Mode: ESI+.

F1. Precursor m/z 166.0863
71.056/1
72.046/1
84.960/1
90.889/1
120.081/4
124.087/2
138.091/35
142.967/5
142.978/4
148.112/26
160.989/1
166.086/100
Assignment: The ion is C9H12NO2+. Estimated probability 1.00. RT = 2.6 min.
Fragment ions: 120.081: C8H10N+ | 138.091: C8H12NO+ | 166.086: C9H12NO2+ precursor

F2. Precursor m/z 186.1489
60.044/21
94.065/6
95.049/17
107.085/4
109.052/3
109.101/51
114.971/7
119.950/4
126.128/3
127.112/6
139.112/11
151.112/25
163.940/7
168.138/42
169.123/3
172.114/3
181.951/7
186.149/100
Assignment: The ion is C10H20NO2+. Estimated probability 1.00. RT = 2.7 min.
Fragment ions: 60.044: C2H6NO+ | 94.065: C6H8N+ | 95.049: C6H7O+ | 107.085: C8H11+ | 109.101: C8H13+ | 126.128: C8H16N+ | 127.112: C8H15O+ | 139.112: C9H15O+ | 151.112: C10H15O+ | 168.138: C10H18NO+ | 169.123: C10H17O2+ | 186.149: C10H20NO2+ precursor

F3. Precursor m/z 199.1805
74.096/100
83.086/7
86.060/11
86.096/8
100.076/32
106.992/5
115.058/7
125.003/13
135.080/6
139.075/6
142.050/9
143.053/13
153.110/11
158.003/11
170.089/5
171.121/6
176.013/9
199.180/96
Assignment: Ion C11H23N2O+, likely [M+H]+ of C11H22N2O; structure open. Likely class: Organic carbonic acids and derivatives. Estimated probability 0.94. RT = 2.7 min.
Possible structures for C11H22N2O [M+H]+ (probability): 3-cyclohexyl-1,1-diethylurea, CCN(CC)C(=O)NC1CCCCC1 0.46 | other 0.54
Fragment ions: 74.096: C4H12N+ | 83.086: C6H11+ | 86.060: C4H8NO+ | 86.096: C5H12N+ | 100.076: C5H10NO+ | 199.180: C11H23N2O+ precursor

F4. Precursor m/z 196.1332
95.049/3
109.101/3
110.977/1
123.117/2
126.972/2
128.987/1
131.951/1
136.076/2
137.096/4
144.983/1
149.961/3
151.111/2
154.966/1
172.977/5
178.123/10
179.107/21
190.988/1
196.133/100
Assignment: The ion is C11H18NO2+. Estimated probability 0.96. RT = 2.7 min.
Fragment ions: 95.049: C6H7O+ | 109.101: C8H13+ | 123.117: C9H15+ | 136.076: C8H10NO+ | 137.096: C9H13O+ | 151.111: C10H15O+ | 178.123: C11H16NO+ | 179.107: C11H15O2+ | 196.133: C11H18NO2+ precursor

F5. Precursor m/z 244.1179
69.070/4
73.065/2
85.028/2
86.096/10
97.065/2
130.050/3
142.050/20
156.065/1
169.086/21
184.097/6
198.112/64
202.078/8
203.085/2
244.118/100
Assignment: The ion is C11H18NO5+. Likely class: Carboxylic acids and derivatives. Estimated probability 1.00. RT = 2.7 min.
Fragment ions: 69.070: C5H9+ | 86.096: C5H12N+ | 130.050: C5H8NO3+ | 142.050: C6H8NO3+ | 169.086: C9H13O3+ | 184.097: C9H14NO3+ | 198.112: C10H16NO3+ | 244.118: C11H18NO5+ precursor

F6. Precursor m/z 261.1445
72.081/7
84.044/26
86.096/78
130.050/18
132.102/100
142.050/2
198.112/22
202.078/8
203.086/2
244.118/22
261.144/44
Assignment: C11H20N2O5, seen as [M+H]+. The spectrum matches gamma-Glutamylleucine, CC(C)CC(NC(=O)CCC(N)C(=O)O)C(=O)O (MSI level 2). No standard was run, so an isomer is possible. Belongs to Organic acids and derivatives / Carboxylic acids and derivatives. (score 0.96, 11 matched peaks). RT = 2.7 min.
Fragment ions: 84.044: C4H6NO+ | 86.096: C5H12N+ | 130.050: C5H8NO3+ | 132.102: C6H14NO2+ | 142.050: C6H8NO3+ | 198.112: C10H16NO3+ | 244.118: C11H18NO5+ | 261.144: C11H21N2O5+ precursor

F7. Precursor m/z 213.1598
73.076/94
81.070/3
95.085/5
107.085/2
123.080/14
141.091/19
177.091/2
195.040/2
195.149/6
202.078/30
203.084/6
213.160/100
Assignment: The ion is C11H21N2O2+. Estimated probability 0.99. RT = 2.8 min.
Fragment ions: 73.076: C3H9N2+ | 95.085: C7H11+ | 123.080: C8H11O+ | 141.091: C8H13O2+ | 195.149: C11H19N2O+ | 213.160: C11H21N2O2+ precursor

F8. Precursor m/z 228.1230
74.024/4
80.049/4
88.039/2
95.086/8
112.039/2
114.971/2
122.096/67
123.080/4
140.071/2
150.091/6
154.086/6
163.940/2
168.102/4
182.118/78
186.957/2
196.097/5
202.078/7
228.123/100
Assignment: Ion C11H18NO4+, likely [M+H]+ of C11H17NO4; structure open. Likely class: Carboxylic acids and derivatives. Estimated probability 0.91. RT = 2.8 min.
Possible structures for C11H17NO4 [M+H]+ (probability): C=C(C)C1CNC(C(=O)O)C1CC(=O)OC (in silico) 0.15 | other 0.85
Fragment ions: 74.024: C2H4NO2+ | 80.049: C5H6N+ | 95.086: C7H11+ | 122.096: C8H12N+ | 123.080: C8H11O+ | 150.091: C9H12NO+ | 154.086: C8H12NO2+ | 168.102: C9H14NO2+ | 182.118: C10H16NO2+ | 196.097: C10H14NO3+ | 228.123: C11H18NO4+ precursor

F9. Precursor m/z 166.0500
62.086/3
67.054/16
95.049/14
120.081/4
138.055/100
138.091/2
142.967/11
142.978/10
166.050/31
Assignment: The ion is C8H8NO3+. Estimated probability 0.99. RT = 2.8 min.
Fragment ions: 67.054: C5H7+ | 95.049: C6H7O+ | 138.055: C7H8NO2+ | 166.050: C8H8NO3+ precursor

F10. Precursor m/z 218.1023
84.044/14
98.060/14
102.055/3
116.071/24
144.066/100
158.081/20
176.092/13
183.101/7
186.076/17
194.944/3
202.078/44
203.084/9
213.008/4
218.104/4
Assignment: Ion C9H16NO5+, likely [M+H]+ of C9H15NO5; structure open. Likely class: Carboxylic acids and derivatives. Estimated probability 0.91. RT = 2.9 min.
Possible structures for C9H15NO5 [M+H]+ (probability): dimethyl (2S)-2-acetamidopentanedioate, COC(=O)CCC(NC(C)=O)C(=O)OC 0.17 | 2-(propanoylamino)hexanedioic acid, CCC(=O)NC(CCCC(=O)O)C(=O)O (in silico) 0.05 | other 0.78
Fragment ions: 84.044: C4H6NO+ | 98.060: C5H8NO+ | 116.071: C5H10NO2+ | 144.066: C6H10NO3+ | 158.081: C7H12NO3+ | 176.092: C7H14NO4+ | 186.076: C8H12NO4+ | 218.104: C9H16NO5+ precursor

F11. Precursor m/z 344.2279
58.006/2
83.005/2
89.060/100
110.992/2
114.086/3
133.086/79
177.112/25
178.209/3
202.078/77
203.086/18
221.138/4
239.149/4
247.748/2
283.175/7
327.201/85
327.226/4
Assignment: Best structure, with high confidence: heptaethylene glycol, OCCOCCOCCOCCOCCOCCOCCO (C14H30O8, [M+NH4]+). Likely class: Organooxygen compounds. Estimated probability 0.92. RT = 2.9 min.
Possible structures for C14H30O8 [M+NH4]+ (probability): heptaethylene glycol, OCCOCCOCCOCCOCCOCCOCCO 0.92 | other 0.08
Fragment ions: 89.060: C4H9O2+ (piece *CCOCCO) | 133.086: C6H13O3+ (piece *CCOCCOCCO) | 177.112: C8H17O4+ (piece *CCOCCOCCOCCO) | 239.149: C10H23O6+ (piece *OCCOCCOCCOCCOCCO) | 283.175: C12H27O7+ (piece *OCCOCCOCCOCCOCCOCCO) | 327.201: C14H31O8+

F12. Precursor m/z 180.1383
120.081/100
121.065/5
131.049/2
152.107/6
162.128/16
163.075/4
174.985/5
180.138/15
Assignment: The ion is C11H18NO+. Estimated probability 1.00. RT = 3.0 min.
Fragment ions: 120.081: C8H10N+ | 121.065: C8H9O+ | 152.107: C9H14NO+ | 162.128: C11H16N+ | 180.138: C11H18NO+ precursor

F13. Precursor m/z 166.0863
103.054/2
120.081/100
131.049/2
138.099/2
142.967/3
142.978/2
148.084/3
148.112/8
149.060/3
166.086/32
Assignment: The ion is C9H12NO2+. Estimated probability 1.00. RT = 3.0 min.
Fragment ions: 120.081: C8H10N+ | 166.086: C9H12NO2+ precursor

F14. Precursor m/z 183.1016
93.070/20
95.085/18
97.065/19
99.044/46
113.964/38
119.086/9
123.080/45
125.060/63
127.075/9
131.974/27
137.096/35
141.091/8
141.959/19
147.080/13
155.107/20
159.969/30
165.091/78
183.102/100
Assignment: The ion is C10H15O3+. Estimated probability 1.00. RT = 3.0 min.
Fragment ions: 93.070: C7H9+ | 95.085: C7H11+ | 97.065: C6H9O+ | 99.044: C5H7O2+ | 119.086: C9H11+ | 123.080: C8H11O+ | 125.060: C7H9O2+ | 127.075: C7H11O2+ | 137.096: C9H13O+ | 141.091: C8H13O2+ | 147.080: C10H11O+ | 155.107: C9H15O2+ | 165.091: C10H13O2+ | 183.102: C10H15O3+ precursor

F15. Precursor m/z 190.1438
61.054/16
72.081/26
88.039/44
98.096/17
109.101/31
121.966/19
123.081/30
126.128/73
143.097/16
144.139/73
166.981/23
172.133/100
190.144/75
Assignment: Ion C9H20NO3+, likely [M+H]+ of C9H19NO3; structure open. Likely class: Carboxylic acids and derivatives. Estimated probability 0.99. RT = 3.0 min.
Possible structures for C9H19NO3 [M+H]+ (probability): 2-amino-3-hydroxynonanoic acid, CCCCCCC(O)C(N)C(=O)O 0.11 | CCCCCC(O)C(NC)C(=O)O (in silico) 0.08 | other 0.81
Fragment ions: 72.081: C4H10N+ | 88.039: C3H6NO2+ | 98.096: C6H12N+ | 109.101: C8H13+ | 123.081: C8H11O+ | 126.128: C8H16N+ | 144.139: C8H18NO+ | 172.133: C9H18NO2+ | 190.144: C9H20NO3+ precursor

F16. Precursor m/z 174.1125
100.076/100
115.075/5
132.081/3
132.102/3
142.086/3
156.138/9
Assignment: Ion C8H16NO3+, likely [M+H]+ of C8H15NO3; structure open. Estimated probability 0.99. RT = 3.0 min.
Possible structures for C8H15NO3 [M+H]+ (probability): methyl 3-morpholin-4-ylpropanoate, COC(=O)CCN1CCOCC1 0.12 | other 0.88
Fragment ions: 100.076: C5H10NO+ | 115.075: C6H11O2+

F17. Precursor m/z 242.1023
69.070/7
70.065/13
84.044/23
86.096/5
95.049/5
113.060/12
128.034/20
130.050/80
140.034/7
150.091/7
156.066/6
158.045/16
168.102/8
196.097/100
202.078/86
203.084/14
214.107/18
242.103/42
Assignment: The ion is C11H16NO5+. Likely class: Carboxylic acids and derivatives. Estimated probability 1.00. RT = 3.1 min.
Fragment ions: 69.070: C5H9+ | 70.065: C4H8N+ | 84.044: C4H6NO+ | 86.096: C5H12N+ | 95.049: C6H7O+ | 113.060: C6H9O2+ | 128.034: C5H6NO3+ | 130.050: C5H8NO3+ | 140.034: C6H6NO3+ | 150.091: C9H12NO+ | 156.066: C7H10NO3+ | 158.045: C6H8NO4+ | 168.102: C9H14NO2+ | 196.097: C10H14NO3+ | 214.107: C10H16NO4+ | 242.103: C11H16NO5+ precursor

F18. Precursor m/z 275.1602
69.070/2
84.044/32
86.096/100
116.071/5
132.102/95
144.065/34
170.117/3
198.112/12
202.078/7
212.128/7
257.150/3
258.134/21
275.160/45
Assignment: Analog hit: gamma-Glutamylleucine | CC(C)CC(NC(=O)CCC(N)C(=O)O)C(=O)O | [M+H]+ | delta +14.0157 | +CH2. Formula C12H22N2O5, [M+H]+. Reads as one more CH2 (methylated form or homolog). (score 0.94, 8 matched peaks). RT = 3.1 min.
Fragment ions: 84.044: C4H6NO+ | 86.096: C5H12N+ | 116.071: C5H10NO2+ | 132.102: C6H14NO2+ | 144.065: C6H10NO3+ | 170.117: C9H16NO2+ | 198.112: C10H16NO3+ | 212.128: C11H18NO3+ | 257.150: C12H21N2O4+ | 258.134: C12H20NO5+ | 275.160: C12H23N2O5+ precursor

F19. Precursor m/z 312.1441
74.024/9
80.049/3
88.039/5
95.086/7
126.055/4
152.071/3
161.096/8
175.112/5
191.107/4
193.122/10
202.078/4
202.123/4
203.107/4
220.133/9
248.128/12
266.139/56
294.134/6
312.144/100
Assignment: [M+H]+, C15H21NO6, C(C(=O)O)C1C(C(C)=CC=CC(C)C(=O)O)CNC1C(=O)O, 3-Pyrrolidineacetic acid, 2-carboxy-4-[(1Z,3E,5R)-5-carboxy-1-methyl-1,3-hexadien-1-yl]-, (2S,3S,4S)- [level 2]. (Organic acids and derivatives > Carboxylic acids and derivatives). RT = 3.1 min.
Fragment ions: 74.024: C2H4NO2+ | 80.049: C5H6N+ | 88.039: C3H6NO2+ | 95.086: C7H11+ | 126.055: C6H8NO2+ | 152.071: C8H10NO2+ | 161.096: C11H13O+ | 175.112: C12H15O+ | 191.107: C12H15O2+ | 193.122: C12H17O2+ | 202.123: C13H16NO+ | 203.107: C13H15O2+ | 220.133: C13H18NO2+ | 248.128: C14H18NO3+ | 266.139: C14H20NO4+ | 294.134: C15H20NO5+ | 312.144: C15H22NO6+ precursor

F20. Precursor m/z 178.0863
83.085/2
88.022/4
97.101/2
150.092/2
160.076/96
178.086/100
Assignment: The ion is C10H12NO2+. Estimated probability 1.00. RT = 3.1 min.
Possible structures for C10H11NO2 [M+H]+ (probability): 2-oxo-N-(p-tolyl)propanamide, CC(=O)C(=O)Nc1ccc(C)cc1 0.06 | 5-Hydroxytryptophol, OCCc1c[nH]c2ccc(O)cc12 0.05 | other 0.89
Fragment ions: 160.076: C10H10NO+ | 178.086: C10H12NO2+ precursor

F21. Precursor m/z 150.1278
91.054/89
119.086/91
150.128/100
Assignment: The ion is C10H16N+. Likely class: Benzene and substituted derivatives. Estimated probability 1.00. RT = 3.2 min.
Fragment ions: 91.054: C7H7+ | 119.086: C9H11+ | 150.128: C10H16N+ precursor

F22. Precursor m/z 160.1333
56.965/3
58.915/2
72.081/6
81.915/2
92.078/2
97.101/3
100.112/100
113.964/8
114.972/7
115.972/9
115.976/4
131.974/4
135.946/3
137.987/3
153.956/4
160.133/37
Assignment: The ion is C8H18NO2+. Likely class: Carboxylic acids and derivatives. Estimated probability 1.00. RT = 3.2 min.
Fragment ions: 72.081: C4H10N+ | 100.112: C6H14N+ | 160.133: C8H18NO2+ precursor

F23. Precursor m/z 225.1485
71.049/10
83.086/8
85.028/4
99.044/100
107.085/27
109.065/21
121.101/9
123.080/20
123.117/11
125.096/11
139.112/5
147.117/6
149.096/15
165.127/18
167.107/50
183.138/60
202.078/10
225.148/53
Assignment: The ion is C13H21O3+. Estimated probability 1.00. RT = 3.4 min.
Fragment ions: 71.049: C4H7O+ | 83.086: C6H11+ | 85.028: C4H5O2+ | 99.044: C5H7O2+ | 107.085: C8H11+ | 109.065: C7H9O+ | 121.101: C9H13+ | 123.080: C8H11O+ | 123.117: C9H15+ | 125.096: C8H13O+ | 139.112: C9H15O+ | 147.117: C11H15+ | 149.096: C10H13O+ | 165.127: C11H17O+ | 167.107: C10H15O2+ | 183.138: C11H19O2+ | 225.148: C13H21O3+ precursor

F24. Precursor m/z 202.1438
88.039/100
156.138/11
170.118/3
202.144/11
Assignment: Ion C10H20NO3+, likely [M+H]+ of C10H19NO3; structure open. Likely class: Carboxylic acids and derivatives. Estimated probability 0.82. RT = 3.4 min.
Possible structures for C10H19NO3 [M+H]+ (probability): CCC=CCCCNC(CO)C(=O)O 0.12 | CC=CCC(C)C(O)C(NC)C(=O)O 0.05 | other 0.83
Fragment ions: 88.039: C3H6NO2+ | 156.138: C9H18NO+ | 202.144: C10H20NO3+ precursor

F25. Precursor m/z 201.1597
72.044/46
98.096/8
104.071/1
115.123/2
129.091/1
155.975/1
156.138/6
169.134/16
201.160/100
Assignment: Ion C10H21N2O2+, likely [M+H]+ of C10H20N2O2; structure open. Estimated probability 0.77. RT = 3.4 min.
Fragment ions: 72.044: C3H6NO+ | 98.096: C6H12N+ | 156.138: C9H18NO+ | 169.134: C9H17N2O+ | 201.160: C10H21N2O2+ precursor

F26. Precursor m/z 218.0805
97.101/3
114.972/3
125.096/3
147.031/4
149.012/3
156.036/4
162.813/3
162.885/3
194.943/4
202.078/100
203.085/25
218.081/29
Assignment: No confident match or formula. RT = 3.5 min

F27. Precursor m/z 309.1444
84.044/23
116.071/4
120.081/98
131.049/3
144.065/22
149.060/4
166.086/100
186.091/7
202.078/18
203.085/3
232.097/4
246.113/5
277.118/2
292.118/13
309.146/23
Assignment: Ion C15H21N2O5+, likely [M+H]+ of C15H20N2O5; structure open. Likely class: Carboxylic acids and derivatives. Estimated probability 0.99. RT = 3.5 min.
Possible structures for C15H20N2O5 [M+H]+ (probability): COC(=O)C(N)CCC(=O)NC(Cc1ccccc1)C(=O)O (in silico) 0.16 | other 0.84
Fragment ions: 84.044: C4H6NO+ | 116.071: C5H10NO2+ | 120.081: C8H10N+ | 144.065: C6H10NO3+ | 149.060: C9H9O2+ | 166.086: C9H12NO2+ | 186.091: C12H12NO+ | 246.113: C14H16NO3+ | 292.118: C15H18NO5+ | 309.146: C15H21N2O5+ precursor

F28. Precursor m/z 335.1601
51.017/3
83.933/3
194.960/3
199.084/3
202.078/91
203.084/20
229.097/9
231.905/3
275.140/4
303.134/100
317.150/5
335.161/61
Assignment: Tentative composition C17H23N2O5+. This ion alone may not settle the call. Estimated probability 0.85. RT = 3.5 min.
Fragment ions: 229.097: C13H13N2O2+ | 303.134: C16H19N2O4+ | 317.150: C17H21N2O4+ | 335.161: C17H23N2O5+ precursor

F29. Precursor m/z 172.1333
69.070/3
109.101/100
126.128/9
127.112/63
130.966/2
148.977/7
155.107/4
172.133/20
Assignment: The ion is C9H18NO2+. Estimated probability 1.00. RT = 3.5 min.
Fragment ions: 109.101: C8H13+ | 126.128: C8H16N+ | 127.112: C8H15O+ | 155.107: C9H15O2+ | 172.133: C9H18NO2+ precursor

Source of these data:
Listed for the study as a whole: Synechococcus, environmental samples
Mass spectrometer: Orbitrap Exploris 480
Run details: material: algal extract only; method: Pos mode, MS2, Orbitrap Exploris 480, C18
Study: DOM Interlab Ring Trial LCMS - Lab 26
Tags: LCMS, DOM, Algal, Interlab
Repository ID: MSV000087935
